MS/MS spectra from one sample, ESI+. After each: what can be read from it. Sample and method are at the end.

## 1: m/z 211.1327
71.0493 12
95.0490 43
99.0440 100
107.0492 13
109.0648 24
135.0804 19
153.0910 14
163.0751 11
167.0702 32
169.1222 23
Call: Likely formula C12H18O3 ([M+H]+, ion C12H19O3+). Confidence 0.96. Eluted at 1.6 min.
Peaks: 71.0493 C4H7O+; 95.0490 C6H7O+; 99.0440 C5H7O2+; 107.0492 C7H7O+; 109.0648 C7H9O+; 163.0751 C10H11O2+ (loss of C2H8O); 167.0702 C9H11O3+ (loss of C3H8); 169.1222 C10H17O2+ (loss of C2H2O)

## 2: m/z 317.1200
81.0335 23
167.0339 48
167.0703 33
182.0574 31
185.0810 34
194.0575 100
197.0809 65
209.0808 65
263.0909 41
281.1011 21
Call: Likely formula C14H20O8 ([M+H]+, ion C14H21O8+). Confidence 0.94. Eluted at 1.6 min.
Peaks: 81.0335 C5H5O+; 167.0339 C8H7O4+; 167.0703 C9H11O3+; 182.0574 C9H10O4+•; 185.0810 C9H13O4+; 194.0575 C10H10O4+•; 197.0809 C10H13O4+; 209.0808 C11H13O4+; 263.0909 C14H15O5+ (loss of 3 H2O); 281.1011 C14H17O6+ (loss of 2 H2O)

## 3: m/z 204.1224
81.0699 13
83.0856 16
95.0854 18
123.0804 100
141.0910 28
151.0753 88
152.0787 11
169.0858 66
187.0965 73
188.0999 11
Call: Composition C9H18NO4+; not identified further. Confidence 1.00. Eluted at 1.7 min.
Peaks: 81.0699 C6H9+; 83.0856 C6H11+; 95.0854 C7H11+; 141.0910 C8H13O2+ (loss of CH5NO2); 151.0753 C9H11O2+ (loss of 2 H2O + NH3); 169.0858 C9H13O3+ (loss of H2O + NH3); 187.0965 C9H15O4+ (loss of NH3)

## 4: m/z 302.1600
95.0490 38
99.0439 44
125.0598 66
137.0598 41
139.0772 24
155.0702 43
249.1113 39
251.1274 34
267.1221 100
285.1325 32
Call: Likely formula C14H20O6 ([M+NH4]+, ion C14H24NO6+). Confidence 0.98. Eluted at 1.7 min.
Candidates for C14H20O6 [M+NH4]+, with the chance of each: 4,7,10,13-tetraoxotetradecanoic acid, CC(=O)CCC(=O)CCC(=O)CCC(=O)CCC(=O)O, p=0.21; CC1(CO)C=C2C(=O)C(C)(C)C(=O)C(C)(C)C2(O)OO1, p=0.04; none of these, p=0.75
Peaks: 95.0490 C6H7O+; 99.0439 C5H7O2+; 125.0598 C7H9O2+; 137.0598 C8H9O2+; 155.0702 C8H11O3+; 249.1113 C14H17O4+ (loss of 2 H2O + NH3); 267.1221 C14H19O5+ (loss of H2O + NH3); 285.1325 C14H21O6+ (loss of NH3)

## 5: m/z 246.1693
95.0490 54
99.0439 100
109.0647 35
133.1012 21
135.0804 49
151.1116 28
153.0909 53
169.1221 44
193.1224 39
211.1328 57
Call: Likely formula C12H20O4 ([M+NH4]+, ion C12H24NO4+). Confidence 0.97. Eluted at 1.7 min.
Peaks: 95.0490 C6H7O+; 99.0439 C5H7O2+; 109.0647 C7H9O+; 151.1116 C10H15O+ (loss of C2H9NO3); 169.1221 C10H17O2+ (loss of C2H7NO2); 193.1224 C12H17O2+ (loss of 2 H2O + NH3); 211.1328 C12H19O3+ (loss of H2O + NH3)

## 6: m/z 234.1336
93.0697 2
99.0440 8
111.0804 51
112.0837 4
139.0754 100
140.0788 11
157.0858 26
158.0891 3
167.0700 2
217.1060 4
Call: Likely formula C10H16O5 ([M+NH4]+, ion C10H20NO5+). Confidence 0.98. Eluted at 1.7 min.
Peaks: 99.0440 C5H7O2+; 111.0804 C7H11O+; 139.0754 C8H11O2+ (loss of C2H9NO3); 157.0858 C8H13O3+ (loss of C2H7NO2); 217.1060 C10H17O5+ (loss of NH3)

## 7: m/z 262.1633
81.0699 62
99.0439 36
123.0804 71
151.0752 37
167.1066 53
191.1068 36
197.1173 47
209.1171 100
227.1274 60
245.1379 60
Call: Composition C12H24NO5+; not identified further. Confidence 1.00. Eluted at 1.8 min.
Peaks: 81.0699 C6H9+; 99.0439 C5H7O2+; 151.0752 C9H11O2+; 167.1066 C10H15O2+ (loss of C2H9NO3); 191.1068 C12H15O2+ (loss of H9NO3); 197.1173 C11H17O3+ (loss of CH7NO2); 209.1171 C12H17O3+ (loss of 2 H2O + NH3); 227.1274 C12H19O4+ (loss of H2O + NH3); 245.1379 C12H21O5+ (loss of NH3)

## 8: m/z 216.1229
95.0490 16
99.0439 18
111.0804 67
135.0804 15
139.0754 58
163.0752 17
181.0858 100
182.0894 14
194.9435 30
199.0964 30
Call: Likely formula C10H14O4 ([M+NH4]+, ion C10H18NO4+). Confidence 0.94. Eluted at 1.8 min.
Candidates for C10H14O4 [M+NH4]+, with the chance of each: 1-(2-methyl-5-oxooxolan-2-yl)pentane-1,4-dione, CC(=O)CCC(=O)C1(C)CCC(=O)O1, p=0.15; 5-methyl-5-[(5-oxooxolan-2-yl)methyl]oxolan-2-one, CC1(CC2CCC(=O)O2)CCC(=O)O1, p=0.03; none of these, p=0.82
Peaks: 95.0490 C6H7O+; 99.0439 C5H7O2+; 111.0804 C7H11O+; 139.0754 C8H11O2+ (loss of C2H7NO2); 163.0752 C10H11O2+ (loss of 2 H2O + NH3); 181.0858 C10H13O3+ (loss of H2O + NH3); 199.0964 C10H15O4+ (loss of NH3)

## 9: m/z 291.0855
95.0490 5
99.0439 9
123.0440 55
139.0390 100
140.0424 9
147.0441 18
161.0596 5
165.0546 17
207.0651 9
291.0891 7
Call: Tentative: epicatechin (C15H14O6, [M+H]+), Oc1cc(O)c2c(c1)OC(c1ccc(O)c(O)c1)C(O)C2, or a close isomer. The isomer 3`,4,4`,5,7-Pentahydroxyflavan (Oc1cc(O)c2c(c1)OC(c1ccc(O)c(O)c1)CC2O) fits about as well. Eluted at 1.8 min.
Peaks: 95.0490 C6H7O+; 123.0440 C7H7O2+; 139.0390 C7H7O3+; 147.0441 C9H7O2+; 161.0596 C10H9O2+; 165.0546 C9H9O3+; 207.0651 C11H11O4+ (loss of C4H4O2); 291.0891 C15H15O6+ (precursor)

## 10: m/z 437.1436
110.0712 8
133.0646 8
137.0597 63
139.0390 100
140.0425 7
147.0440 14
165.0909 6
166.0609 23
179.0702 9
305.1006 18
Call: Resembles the [M+H]+ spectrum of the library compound (OCC1OC(Oc2cc(O)c3c(c2)OC(c2ccc(O)c(O)c2)C(O)C3)C(O)C1O, m/z 423.1286); the precursor differs by +CH2. Formula C21H24O10, [M+H]+. Treat the relationship as a lead only. Eluted at 1.8 min.
Peaks: 133.0646 C9H9O+; 137.0597 C8H9O2+; 139.0390 C7H7O3+; 147.0440 C9H7O2+; 179.0702 C10H11O3+; 305.1006 C16H17O6+

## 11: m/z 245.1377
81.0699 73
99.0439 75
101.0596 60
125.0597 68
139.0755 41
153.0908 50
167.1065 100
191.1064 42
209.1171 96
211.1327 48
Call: Composition C12H21O5+; not identified further. Confidence 1.00. Eluted at 1.9 min.
Peaks: 81.0699 C6H9+; 99.0439 C5H7O2+; 101.0596 C5H9O2+; 125.0597 C7H9O2+; 139.0755 C8H11O2+; 167.1065 C10H15O2+ (loss of C2H6O3); 191.1064 C12H15O2+ (loss of 3 H2O); 209.1171 C12H17O3+ (loss of 2 H2O)

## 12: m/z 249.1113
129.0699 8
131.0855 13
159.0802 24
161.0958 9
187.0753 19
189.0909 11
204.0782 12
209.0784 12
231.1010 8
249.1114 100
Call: Composition C14H17O4+; not identified further. Confidence 1.00. Eluted at 1.9 min.
Peaks: 129.0699 C10H9+; 131.0855 C10H11+; 159.0802 C11H11O+ (loss of C3H6O3); 161.0958 C11H13O+ (loss of C3H4O3); 187.0753 C12H11O2+ (loss of C2H6O2); 189.0909 C12H13O2+ (loss of C2H4O2); 204.0782 C12H12O3+•; 231.1010 C14H15O3+ (loss of H2O); 249.1114 C14H17O4+ (precursor)

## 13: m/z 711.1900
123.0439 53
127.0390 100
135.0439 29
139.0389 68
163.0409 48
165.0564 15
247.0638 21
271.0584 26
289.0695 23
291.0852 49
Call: Likely formula C35H34O16 ([M+H]+, ion C35H35O16+). Confidence 0.95. Eluted at 1.9 min.
Candidates for C35H34O16 [M+H]+, with the chance of each: Oc1cc(O)c2c(c1)OC(c1ccc(O)c(O)c1)C(OC1OCC(O)C(O)C1O)C2c1c(O)cc(O)c2c1OC(c1ccc(O)c(O)c1)C(O)C2 (in silico), p=0.16; Oc1cc(O)c2c(c1)OC(c1ccc(O)c(O)c1)C(O)C2c1c(OC2OCC(O)C(O)C2O)cc(O)c2c1OC(c1ccc(O)c(O)c1)C(O)C2, p=0.06; none of these, p=0.78
Peaks: 123.0439 C7H7O2+; 127.0390 C6H7O3+; 135.0439 C8H7O2+; 139.0389 C7H7O3+; 271.0584 C15H11O5+; 289.0695 C15H13O6+; 291.0852 C15H15O6+

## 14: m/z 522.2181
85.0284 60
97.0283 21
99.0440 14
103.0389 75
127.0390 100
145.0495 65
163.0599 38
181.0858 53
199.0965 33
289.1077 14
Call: Likely formula C22H32O13 ([M+NH4]+, ion C22H36NO13+). Confidence 0.99. Eluted at 1.9 min.
Peaks: 85.0284 C4H5O2+; 97.0283 C5H5O2+; 99.0440 C5H7O2+; 103.0389 C4H7O3+; 127.0390 C6H7O3+; 145.0495 C6H9O4+; 163.0599 C6H11O5+; 181.0858 C10H13O3+; 199.0965 C10H15O4+

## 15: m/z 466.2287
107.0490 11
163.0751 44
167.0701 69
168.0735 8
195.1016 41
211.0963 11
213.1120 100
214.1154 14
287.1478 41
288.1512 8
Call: Likely formula C20H32O11 ([M+NH4]+, ion C20H36NO11+). Confidence 1.00. Eluted at 1.9 min.
Candidates for C20H32O11 [M+NH4]+, with the chance of each: COc1cc(CCCO)cc(OC)c1OC(CO)COC1OC(CO)C(O)C(O)C1O (in silico), p=0.14; COc1cc(OC(CO)COC2OC(CO)C(O)C(O)C2O)c(OC)cc1CCCO, p=0.06; none of these, p=0.80
Peaks: 107.0490 C7H7O+; 163.0751 C10H11O2+; 167.0701 C9H11O3+; 195.1016 C11H15O3+; 211.0963 C11H15O4+; 213.1120 C11H17O4+; 287.1478 C14H23O6+

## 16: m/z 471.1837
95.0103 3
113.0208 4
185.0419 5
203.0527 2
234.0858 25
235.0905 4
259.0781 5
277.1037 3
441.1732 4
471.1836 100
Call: Likely formula C20H32O11 ([M+Na]+, ion C20H32NaO11+). Confidence 1.00. Eluted at 1.9 min.
Candidates for C20H32O11 [M+Na]+, with the chance of each: COc1cc(CCCO)cc(OC)c1OC(CO)COC1OC(CO)C(O)C(O)C1O (in silico), p=0.19; COc1cc(OC(CO)COC2OC(CO)C(O)C(O)C2O)c(OC)cc1CCCO, p=0.13; none of these, p=0.68
Peaks: 95.0103 C3H4NaO2+; 113.0208 C3H6NaO3+; 185.0419 C6H10NaO5+; 203.0527 C6H12NaO6+; 234.0858 C11H15NaO4+•; 259.0781 C9H16NaO7+; 277.1037 C13H18NaO5+; 441.1732 C19H30NaO10+ (loss of CH2O); 471.1836 C20H32NaO11+ (precursor)

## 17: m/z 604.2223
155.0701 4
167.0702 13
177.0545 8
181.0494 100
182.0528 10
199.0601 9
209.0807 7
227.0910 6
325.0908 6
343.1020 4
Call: Likely formula C26H34O15 ([M+NH4]+, ion C26H38NO15+). Confidence 1.00. Eluted at 2.0 min.
Candidates for C26H34O15 [M+NH4]+, with the chance of each: COc1cc(C(=O)OCC2OC(OC(CO)C(O)c3cc(OC)c(O)c(OC)c3)C(O)C(O)C2O)cc(OC)c1O, p=0.45; COc1cc(C(=O)OCC2OC(Oc3c(OC)cc(C(O)C(O)CO)cc3OC)C(O)C(O)C2O)cc(OC)c1O (in silico), p=0.10; none of these, p=0.45
Peaks: 155.0701 C8H11O3+; 167.0702 C9H11O3+; 177.0545 C10H9O3+; 181.0494 C9H9O4+; 199.0601 C9H11O5+; 209.0807 C11H13O4+; 227.0910 C11H15O5+; 325.0908 C15H17O8+; 343.1020 C15H19O9+

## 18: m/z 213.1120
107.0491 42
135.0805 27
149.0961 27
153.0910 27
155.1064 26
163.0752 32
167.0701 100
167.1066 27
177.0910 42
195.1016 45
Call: Composition C11H17O4+; not identified further. Class: Phenols. May be an in-source fragment. Confidence 1.00. Eluted at 2.0 min.
Peaks: 107.0491 C7H7O+; 155.1064 C9H15O2+ (loss of C2H2O2); 163.0752 C10H11O2+ (loss of CH6O2); 167.0701 C9H11O3+ (loss of C2H6O); 167.1066 C10H15O2+ (loss of CH2O2); 177.0910 C11H13O2+ (loss of 2 H2O); 195.1016 C11H15O3+ (loss of H2O)

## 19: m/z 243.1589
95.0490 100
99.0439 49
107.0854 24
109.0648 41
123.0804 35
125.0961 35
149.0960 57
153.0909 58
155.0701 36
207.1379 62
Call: Likely formula C13H22O4 ([M+H]+, ion C13H23O4+). Confidence 0.92. Eluted at 2.0 min.
Peaks: 95.0490 C6H7O+; 99.0439 C5H7O2+; 107.0854 C8H11+; 109.0648 C7H9O+; 155.0701 C8H11O3+ (loss of C5H12O); 207.1379 C13H19O2+ (loss of 2 H2O)

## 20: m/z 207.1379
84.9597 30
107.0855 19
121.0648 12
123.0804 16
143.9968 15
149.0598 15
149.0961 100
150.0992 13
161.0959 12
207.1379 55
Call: Composition C13H19O2+; not identified further. Confidence 1.00. Eluted at 2.0 min.
Peaks: 107.0855 C8H11+; 121.0648 C8H9O+ (loss of C5H10O); 149.0598 C9H9O2+ (loss of C4H10); 161.0959 C11H13O+ (loss of C2H6O); 207.1379 C13H19O2+ (precursor)

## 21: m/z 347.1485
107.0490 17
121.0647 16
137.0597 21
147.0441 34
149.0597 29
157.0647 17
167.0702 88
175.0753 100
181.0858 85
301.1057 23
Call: Composition C19H23O6+; not identified further. Confidence 1.00. Eluted at 2.0 min.
Peaks: 107.0490 C7H7O+; 121.0647 C8H9O+; 137.0597 C8H9O2+; 147.0441 C9H7O2+; 149.0597 C9H9O2+; 157.0647 C11H9O+; 167.0702 C9H11O3+; 175.0753 C11H11O2+; 181.0858 C10H13O3+; 301.1057 C17H17O5+ (loss of C2H6O)

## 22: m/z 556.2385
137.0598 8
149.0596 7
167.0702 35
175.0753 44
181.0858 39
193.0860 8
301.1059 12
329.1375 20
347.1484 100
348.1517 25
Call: Likely formula C26H34O12 ([M+NH4]+, ion C26H38NO12+). Confidence 0.99. Eluted at 2.0 min.
Peaks: 137.0598 C8H9O2+; 149.0596 C9H9O2+; 167.0702 C9H11O3+; 175.0753 C11H11O2+; 181.0858 C10H13O3+; 193.0860 C11H13O3+; 301.1059 C17H17O5+; 329.1375 C19H21O5+; 347.1484 C19H23O6+

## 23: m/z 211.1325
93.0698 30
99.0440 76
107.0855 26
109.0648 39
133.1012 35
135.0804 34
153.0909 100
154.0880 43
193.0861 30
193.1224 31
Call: Likely formula C12H18O3 ([M+H]+, ion C12H19O3+). Confidence 0.91. Eluted at 2.1 min.
Peaks: 93.0698 C7H9+; 99.0440 C5H7O2+; 107.0855 C8H11+; 109.0648 C7H9O+; 193.1224 C12H17O2+ (loss of H2O)

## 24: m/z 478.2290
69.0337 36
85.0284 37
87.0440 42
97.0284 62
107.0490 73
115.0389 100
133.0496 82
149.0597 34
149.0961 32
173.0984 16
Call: [M+NH4]+ of C21H32O11; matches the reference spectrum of CC(CCc1ccc(O)cc1)OC1OC(COC2OCC(O)(CO)C2O)C(O)C(O)C1O. Stereochemistry is not determined. Eluted at 2.1 min.
Peaks: 69.0337 C4H5O+; 85.0284 C4H5O2+; 87.0440 C4H7O2+; 97.0284 C5H5O2+; 107.0490 C7H7O+; 115.0389 C5H7O3+; 133.0496 C5H9O4+; 149.0597 C9H9O2+

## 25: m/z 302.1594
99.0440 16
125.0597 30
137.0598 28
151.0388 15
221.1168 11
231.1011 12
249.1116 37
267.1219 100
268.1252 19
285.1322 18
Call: Likely formula C14H20O6 ([M+NH4]+, ion C14H24NO6+). Confidence 0.98. Eluted at 2.1 min.
Peaks: 99.0440 C5H7O2+; 125.0597 C7H9O2+; 137.0598 C8H9O2+; 151.0388 C8H7O3+; 221.1168 C13H17O3+ (loss of CH7NO3); 231.1011 C14H15O3+ (loss of H9NO3); 249.1116 C14H17O4+ (loss of 2 H2O + NH3); 267.1219 C14H19O5+ (loss of H2O + NH3); 285.1322 C14H21O6+ (loss of NH3)

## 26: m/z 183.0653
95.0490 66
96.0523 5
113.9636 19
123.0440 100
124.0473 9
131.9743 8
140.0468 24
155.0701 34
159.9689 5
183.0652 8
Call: [M+H]+, C9H10O4, COc1cc(C=O)cc(OC)c1O, Syringaldehyde [level 2]. Eluted at 2.1 min.
Peaks: 95.0490 C6H7O+ (loss of C3H4O3); 123.0440 C7H7O2+ (loss of C2H4O2); 140.0468 C7H8O3+•; 155.0701 C8H11O3+ (loss of CO); 183.0652 C9H11O4+ (precursor)

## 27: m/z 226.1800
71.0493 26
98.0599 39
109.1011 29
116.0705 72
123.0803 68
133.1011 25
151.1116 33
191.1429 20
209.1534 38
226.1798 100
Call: Composition C13H24NO2+; not identified further. Confidence 0.96. Eluted at 2.2 min.
Peaks: 71.0493 C4H7O+; 109.1011 C8H13+; 151.1116 C10H15O+ (loss of C3H9NO); 191.1429 C13H19O+ (loss of H2O + NH3); 209.1534 C13H21O2+ (loss of NH3); 226.1798 C13H24NO2+ (precursor)

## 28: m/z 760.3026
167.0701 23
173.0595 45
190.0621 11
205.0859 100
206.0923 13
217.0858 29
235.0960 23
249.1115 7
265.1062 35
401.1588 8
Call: Neutral formula C34H46O18 ([M+NH4]+); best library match Eleutheroside E, SMILES COc1cc(C2OCC3C(c4cc(OC)c(OC5OC(CO)C(O)C(O)C5O)c(OC)c4)OCC23)cc(OC)c1OC1OC(CO)C(O)C(O)C1O. No standard was run, so an isomer is possible. Eluted at 2.2 min.
Peaks: 167.0701 C9H11O3+; 173.0595 C11H9O2+; 190.0621 C11H10O3+•; 205.0859 C12H13O3+; 206.0923 C12H14O3+•; 217.0858 C13H13O3+; 235.0960 C13H15O4+; 265.1062 C14H17O5+; 401.1588 C22H25O7+

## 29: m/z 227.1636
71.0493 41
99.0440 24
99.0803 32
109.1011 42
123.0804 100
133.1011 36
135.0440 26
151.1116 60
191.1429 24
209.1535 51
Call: Composition C13H23O3+; not identified further. Confidence 1.00. Eluted at 2.3 min.
Peaks: 71.0493 C4H7O+; 99.0440 C5H7O2+; 99.0803 C6H11O+; 109.1011 C8H13+; 151.1116 C10H15O+ (loss of C3H8O2); 191.1429 C13H19O+ (loss of 2 H2O); 209.1535 C13H21O2+ (loss of H2O)

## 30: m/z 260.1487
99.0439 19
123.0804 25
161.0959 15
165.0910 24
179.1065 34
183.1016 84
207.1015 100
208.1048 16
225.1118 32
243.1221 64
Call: Composition C12H22NO5+; not identified further. Confidence 1.00. Eluted at 2.3 min.
Peaks: 99.0439 C5H7O2+; 161.0959 C11H13O+ (loss of CH9NO4); 165.0910 C10H13O2+ (loss of C2H9NO3); 179.1065 C11H15O2+ (loss of CH7NO3); 183.1016 C10H15O3+ (loss of C2H7NO2); 207.1015 C12H15O3+ (loss of 2 H2O + NH3); 225.1118 C12H17O4+ (loss of H2O + NH3); 243.1221 C12H19O5+ (loss of NH3)

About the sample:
Sample origin: Homo sapiens
Instrument: Q Exactive
Preparation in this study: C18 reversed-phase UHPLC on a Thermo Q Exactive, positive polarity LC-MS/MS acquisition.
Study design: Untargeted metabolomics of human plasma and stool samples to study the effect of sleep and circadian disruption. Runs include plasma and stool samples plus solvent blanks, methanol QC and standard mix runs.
Material: feces
Method: C18 RP-UHPLC, positive mode, Q Exactive
Study: ONR HumanStudy
